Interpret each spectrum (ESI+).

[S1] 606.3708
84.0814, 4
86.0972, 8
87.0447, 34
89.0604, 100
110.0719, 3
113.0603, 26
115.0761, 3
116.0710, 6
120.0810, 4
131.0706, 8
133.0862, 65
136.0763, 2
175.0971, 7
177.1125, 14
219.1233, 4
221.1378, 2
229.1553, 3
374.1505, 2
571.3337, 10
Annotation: Peaks explained: 133.0862 C6H13O3+, 89.0604 C4H9O2+, 87.0447 C4H7O2+. C26H56NO14+; most likely C26H52O14 as [M+NH4]+. No structure assigned. Retention time: 4.5 min.
Chance of each structure for C26H52O14 [M+NH4]+: COC(=O)CCOCCOCCOCCOCCOCCOCCOCCOCCOCCOCCOCCO, p=27% | OCCOCCOCCOCCOCCOCCOC=COCCOCCOCCOCCOCCOCCO (in silico), p=4% | CC(=O)OCCOCCOCCOCCOCCOCCOCCOCCOCCOCCOCCOCCO (in silico), p=3% | not listed, p=66%

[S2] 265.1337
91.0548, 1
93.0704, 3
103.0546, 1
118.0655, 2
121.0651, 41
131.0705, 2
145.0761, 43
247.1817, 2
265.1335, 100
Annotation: Main product ions: 145.0761 C9H9N2+, 121.0651 C8H9O+, 118.0655 C8H8N+, 93.0704 C7H9+. C17H17N2O+; most likely C17H16N2O as [M+H]+. No structure assigned. Retention time: 4.2 min.
Chance of each structure for C17H16N2O [M+H]+: Oc1ccc(CCN=Cc2c[nH]c3ccccc23)cc1 (in silico), p=13% | not listed, p=87%

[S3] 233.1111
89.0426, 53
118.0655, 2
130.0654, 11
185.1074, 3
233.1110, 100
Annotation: Peaks explained: 185.1074 C12H13N2+, 130.0654 C9H8N+, 118.0655 C8H8N+, 89.0426 C4H9S+. Ion formula probably C13H17N2S+. Retention time: 4.3 min.
Chance of each structure for C13H18N2OS [M+H-H2O]+: 3-(4-aminophenyl)-N-(3-methylsulfanylpropyl)prop-2-enamide, CSCCCNC(=O)C=Cc1ccc(N)cc1, p=15% | CSCCCNC(=O)C1Cc2ccccc2N1, p=8% | not listed, p=77%

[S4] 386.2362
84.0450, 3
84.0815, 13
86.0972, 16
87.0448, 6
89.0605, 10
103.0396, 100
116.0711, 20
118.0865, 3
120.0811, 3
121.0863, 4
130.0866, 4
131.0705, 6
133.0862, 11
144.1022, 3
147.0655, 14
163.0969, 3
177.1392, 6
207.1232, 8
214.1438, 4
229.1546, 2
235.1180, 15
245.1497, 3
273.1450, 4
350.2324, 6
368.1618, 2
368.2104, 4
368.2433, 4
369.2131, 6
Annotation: Assigned ions: 147.0655 C6H11O4+, 133.0862 C6H13O3+, 103.0396 C4H7O3+, 89.0605 C4H9O2+. Ion formula C16H36NO9+; adduct and structure open. Likely class: Carboxylic acids and derivatives. Retention time: 4.0 min.

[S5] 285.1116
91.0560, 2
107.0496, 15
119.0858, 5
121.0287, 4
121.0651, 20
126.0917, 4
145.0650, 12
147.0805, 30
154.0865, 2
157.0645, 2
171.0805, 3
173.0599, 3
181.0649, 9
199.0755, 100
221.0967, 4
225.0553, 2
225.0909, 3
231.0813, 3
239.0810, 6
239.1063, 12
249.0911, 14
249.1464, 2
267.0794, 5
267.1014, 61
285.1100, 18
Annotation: Fragment formulas: 267.1014 C17H15O3+, 249.0911 C17H13O2+, 199.0755 C13H11O2+, 147.0805 C10H11O+, 121.0651 C8H9O+, 107.0496 C7H7O+. C17H17O4+; most likely C17H16O4 as [M+H]+. No structure assigned. Retention time: 4.5 min.

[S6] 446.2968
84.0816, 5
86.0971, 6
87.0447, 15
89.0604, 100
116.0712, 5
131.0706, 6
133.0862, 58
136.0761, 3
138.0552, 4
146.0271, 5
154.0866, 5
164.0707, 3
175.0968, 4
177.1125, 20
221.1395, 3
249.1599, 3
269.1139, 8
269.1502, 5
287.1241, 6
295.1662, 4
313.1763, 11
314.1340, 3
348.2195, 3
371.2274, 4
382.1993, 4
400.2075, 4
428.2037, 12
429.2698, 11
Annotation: Main product ions: 177.1125 C8H17O4+, 133.0862 C6H13O3+, 89.0604 C4H9O2+. C19H44NO10+; most likely C19H40O10 as [M+NH4]+. No structure assigned. Likely class: Organooxygen compounds. Retention time: 3.9 min.
Chance of each structure for C19H40O10 [M+NH4]+: CC(O)COCCOCCOCCOCCOCCOCCOCCOCCO, p=27% | CC(CO)OCCOCCOCCOCCOCCOCCOCCOCCO (in silico), p=9% | nonaethylene glycol monomethyl ether, COCCOCCOCCOCCOCCOCCOCCOCCOCCO, p=7% | OCCCOCCOCCOCCOCCOCCOCCOCCOCCO (in silico), p=4% | not listed, p=53%

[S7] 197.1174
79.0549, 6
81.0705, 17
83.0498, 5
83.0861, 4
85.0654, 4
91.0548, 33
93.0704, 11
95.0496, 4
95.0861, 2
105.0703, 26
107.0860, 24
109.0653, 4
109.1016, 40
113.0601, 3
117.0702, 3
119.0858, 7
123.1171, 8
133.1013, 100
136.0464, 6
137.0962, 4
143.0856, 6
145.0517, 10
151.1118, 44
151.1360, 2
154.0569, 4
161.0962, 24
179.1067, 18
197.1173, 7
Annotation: Fragment formulas: 151.1118 C10H15O+, 133.1013 C10H13+, 109.1016 C8H13+, 91.0548 C7H7+. Ion formula C11H17O3+; adduct and structure open. Retention time: 4.5 min.
Chance of each structure for C11H16O3 [M+H]+: Loliolide, CC1(C)CC(O)CC2(C)OC(=O)C=C12, p=27% | 1-oxacyclododec-9-ene-2,12-dione, O=C1CC=CCCCCCCC(=O)O1, p=4% | not listed, p=69%

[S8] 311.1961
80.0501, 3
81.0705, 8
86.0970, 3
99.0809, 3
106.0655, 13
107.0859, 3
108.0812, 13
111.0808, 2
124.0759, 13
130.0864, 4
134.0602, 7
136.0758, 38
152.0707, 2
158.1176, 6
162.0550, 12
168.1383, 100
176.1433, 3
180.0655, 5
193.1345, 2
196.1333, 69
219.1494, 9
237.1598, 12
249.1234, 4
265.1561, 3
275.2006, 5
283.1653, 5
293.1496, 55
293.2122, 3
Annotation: C16H27N2O4+; most likely C16H26N2O4 as [M+H]+. No structure assigned. Another ion of the same compound would help confirm this. Retention time: 5.0 min.

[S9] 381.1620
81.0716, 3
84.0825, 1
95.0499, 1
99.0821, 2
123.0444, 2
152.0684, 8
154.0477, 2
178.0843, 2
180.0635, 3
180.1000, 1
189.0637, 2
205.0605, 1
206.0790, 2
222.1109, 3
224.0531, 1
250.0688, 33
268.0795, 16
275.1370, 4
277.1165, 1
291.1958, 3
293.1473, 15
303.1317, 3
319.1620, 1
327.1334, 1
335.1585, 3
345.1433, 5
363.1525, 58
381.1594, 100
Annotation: No confident match or formula. Retention time: 4.1 min.

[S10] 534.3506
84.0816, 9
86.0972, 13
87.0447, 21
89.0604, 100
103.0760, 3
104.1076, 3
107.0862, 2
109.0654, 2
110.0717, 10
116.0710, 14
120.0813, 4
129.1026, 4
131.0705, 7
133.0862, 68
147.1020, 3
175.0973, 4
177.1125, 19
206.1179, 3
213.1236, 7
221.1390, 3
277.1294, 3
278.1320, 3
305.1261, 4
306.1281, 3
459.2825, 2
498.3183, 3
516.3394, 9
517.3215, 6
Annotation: Peaks explained: 516.3394 C23H50NO11+, 177.1125 C8H17O4+, 133.0862 C6H13O3+, 131.0705 C6H11O3+, 89.0604 C4H9O2+, 87.0447 C4H7O2+. C23H52NO12+; most likely C23H48O12 as [M+NH4]+. No structure assigned. Likely class: Organooxygen compounds. Retention time: 4.2 min.
Chance of each structure for C23H48O12 [M+NH4]+: CC(O)COCCOCCOCCOCCOCCOCCOCCOCCOCCOCCO, p=30% | COCCOCCOCCOCCOCCOCCOCCOCCOCCOCCOCCO, p=28% | OCCCOCCOCCOCCOCCOCCOCCOCCOCCOCCOCCO, p=12% | CC(CO)OCCOCCOCCOCCOCCOCCOCCOCCOCCOCCO (in silico), p=3% | not listed, p=27%

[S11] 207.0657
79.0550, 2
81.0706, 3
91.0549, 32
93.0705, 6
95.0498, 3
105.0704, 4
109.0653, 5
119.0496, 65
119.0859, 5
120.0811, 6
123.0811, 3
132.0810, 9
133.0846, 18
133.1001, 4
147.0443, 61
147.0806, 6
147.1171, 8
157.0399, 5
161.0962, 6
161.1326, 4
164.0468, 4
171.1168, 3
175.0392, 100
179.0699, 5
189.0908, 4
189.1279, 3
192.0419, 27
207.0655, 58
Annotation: Peaks explained: 175.0392 C10H7O3+, 147.0443 C9H7O2+, 119.0496 C8H7O+. Ion formula C11H11O4+; adduct and structure open. Likely class: Cinnamic acids and derivatives. Retention time: 4.1 min.

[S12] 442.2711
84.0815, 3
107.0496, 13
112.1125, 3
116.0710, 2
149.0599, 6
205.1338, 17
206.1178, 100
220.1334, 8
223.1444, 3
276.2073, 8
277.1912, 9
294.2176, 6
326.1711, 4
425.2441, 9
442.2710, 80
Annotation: Fragment formulas: 425.2441 C25H33N2O4+, 277.1912 C16H25N2O2+, 220.1334 C13H18NO2+, 206.1178 C12H16NO2+, 205.1338 C12H17N2O+, 107.0496 C7H7O+. C25H36N3O4+; most likely C25H35N3O4 as [M+H]+. No structure assigned. Likely class: Phenols. Retention time: 3.9 min.
Chance of each structure for C25H35N3O4 [M+H]+: NCCCCN(CCCNC(=O)CCc1ccc(O)cc1)C(=O)CCc1ccc(O)cc1 (in silico), p=16% | O=C(CCc1ccc(O)cc1)NCCCCNCCCNC(=O)CCc1ccc(O)cc1 (in silico), p=6% | not listed, p=78%

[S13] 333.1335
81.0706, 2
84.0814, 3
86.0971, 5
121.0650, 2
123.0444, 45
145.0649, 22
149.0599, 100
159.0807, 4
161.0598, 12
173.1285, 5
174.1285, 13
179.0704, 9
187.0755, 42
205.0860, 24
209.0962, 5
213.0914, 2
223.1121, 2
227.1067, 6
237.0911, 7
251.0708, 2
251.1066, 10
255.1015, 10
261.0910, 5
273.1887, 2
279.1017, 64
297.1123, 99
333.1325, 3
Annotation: Fragment formulas: 297.1123 C18H17O4+, 149.0599 C9H9O2+. Ion formula C18H21O6+; adduct and structure open. Retention time: 3.8 min.

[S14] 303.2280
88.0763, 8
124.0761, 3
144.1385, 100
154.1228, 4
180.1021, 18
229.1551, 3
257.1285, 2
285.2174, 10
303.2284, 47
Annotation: Fragments: 285.2174 C15H29N2O3+, 154.1228 C9H16NO+, 144.1385 C8H18NO+, 88.0763 C4H10NO+. C15H31N2O4+; most likely C15H30N2O4 as [M+H]+. No structure assigned. Likely class: Carboxylic acids and derivatives. Retention time: 4.6 min.

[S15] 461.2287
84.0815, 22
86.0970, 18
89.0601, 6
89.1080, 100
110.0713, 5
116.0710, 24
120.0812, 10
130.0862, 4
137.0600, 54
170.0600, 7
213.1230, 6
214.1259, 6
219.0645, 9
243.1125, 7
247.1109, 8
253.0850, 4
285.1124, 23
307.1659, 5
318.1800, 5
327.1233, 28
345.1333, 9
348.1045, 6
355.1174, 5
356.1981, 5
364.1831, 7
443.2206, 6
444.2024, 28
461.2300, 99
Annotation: Fragment formulas: 327.1233 C19H19O5+, 137.0600 C8H9O2+, 89.1080 C4H13N2+. Precursor ion composition C24H33N2O7+; no structure assigned. Retention time: 4.3 min.

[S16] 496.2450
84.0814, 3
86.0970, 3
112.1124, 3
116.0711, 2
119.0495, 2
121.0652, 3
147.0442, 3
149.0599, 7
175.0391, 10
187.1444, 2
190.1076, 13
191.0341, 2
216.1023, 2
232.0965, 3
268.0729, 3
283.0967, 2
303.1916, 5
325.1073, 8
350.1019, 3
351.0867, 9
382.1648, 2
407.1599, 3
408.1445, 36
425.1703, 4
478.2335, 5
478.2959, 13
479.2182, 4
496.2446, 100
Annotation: Main product ions: 408.1445 C23H22NO6+, 190.1076 C8H16NO4+. C27H34N3O6+; most likely C27H33N3O6 as [M+H]+. No structure assigned. Retention time: 4.1 min.
Chance of each structure for C27H33N3O6 [M+H]+: COc1ccc2cc1Oc1cc(cc(OC)c1O)C=CC(=O)NCCCCNCCCNC(=O)C=C2, p=7% | COc1cc2ccc1Oc1cc(cc(OC)c1O)C=CC(=O)NCCCCNCCCNC(=O)C=C2 (in silico), p=5% | COc1c2ccc(c1OC)Oc1cc(ccc1O)C=CC(=O)NCCCNCCCCNC(=O)C=C2, p=4% | not listed, p=84%

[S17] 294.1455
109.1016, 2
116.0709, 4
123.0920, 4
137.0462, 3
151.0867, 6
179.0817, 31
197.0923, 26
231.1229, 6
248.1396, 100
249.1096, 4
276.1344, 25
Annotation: Fragments: 248.1396 C13H18N3O2+, 197.0923 C9H13N2O3+, 179.0817 C9H11N2O2+. Level 4: C14H19N3O4 | [M+H]+. Retention time: 4.5 min.

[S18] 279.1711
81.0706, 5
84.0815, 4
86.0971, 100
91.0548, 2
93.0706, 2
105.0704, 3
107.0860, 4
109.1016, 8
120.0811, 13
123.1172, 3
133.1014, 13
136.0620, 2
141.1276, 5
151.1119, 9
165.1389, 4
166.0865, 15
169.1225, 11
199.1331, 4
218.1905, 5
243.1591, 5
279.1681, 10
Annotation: C15H23N2O3+; most likely C15H22N2O3 as [M+H]+. No structure assigned. Likely class: Carboxylic acids and derivatives. Retention time: 4.6 min.
Chance of each structure for C15H22N2O3 [M+H]+: H-Ile-Phe, CCC(C)C(N)C(=O)NC(Cc1ccccc1)C(=O)O, p=9% | H-Leu-Phe-OH, CC(C)CC(N)C(=O)NC(Cc1ccccc1)C(=O)O, p=4% | not listed, p=87%

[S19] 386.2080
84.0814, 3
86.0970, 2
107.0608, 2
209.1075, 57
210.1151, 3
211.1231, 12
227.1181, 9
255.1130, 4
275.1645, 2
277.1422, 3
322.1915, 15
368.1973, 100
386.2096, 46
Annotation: Best formula C21H27N3O4 as [M+H]+; not identified further. Retention time: 4.7 min.

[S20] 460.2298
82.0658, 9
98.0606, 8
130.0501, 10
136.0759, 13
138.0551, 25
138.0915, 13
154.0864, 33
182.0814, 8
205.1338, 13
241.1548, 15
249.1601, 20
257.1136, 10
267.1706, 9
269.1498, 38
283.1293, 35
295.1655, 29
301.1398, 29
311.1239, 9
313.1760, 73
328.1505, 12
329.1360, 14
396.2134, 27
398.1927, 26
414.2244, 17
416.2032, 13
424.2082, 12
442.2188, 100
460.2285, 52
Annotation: Peaks explained: 442.2188 C20H32N3O8+, 313.1760 C15H25N2O5+, 269.1498 C13H21N2O4+. Ion C20H34N3O9+; neutral C20H33N3O9, RDBE 6; structure open. Retention time: 4.1 min.

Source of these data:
Organism: Mus musculus
Instrument: Q Exactive
Study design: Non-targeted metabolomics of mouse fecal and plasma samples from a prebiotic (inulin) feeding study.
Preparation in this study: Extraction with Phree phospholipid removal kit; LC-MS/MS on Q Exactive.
Material: feces
Extract: Phree phospholipid removal kit
Treatment: inulin prebiotic
Study: Plasma and Fecal Samples
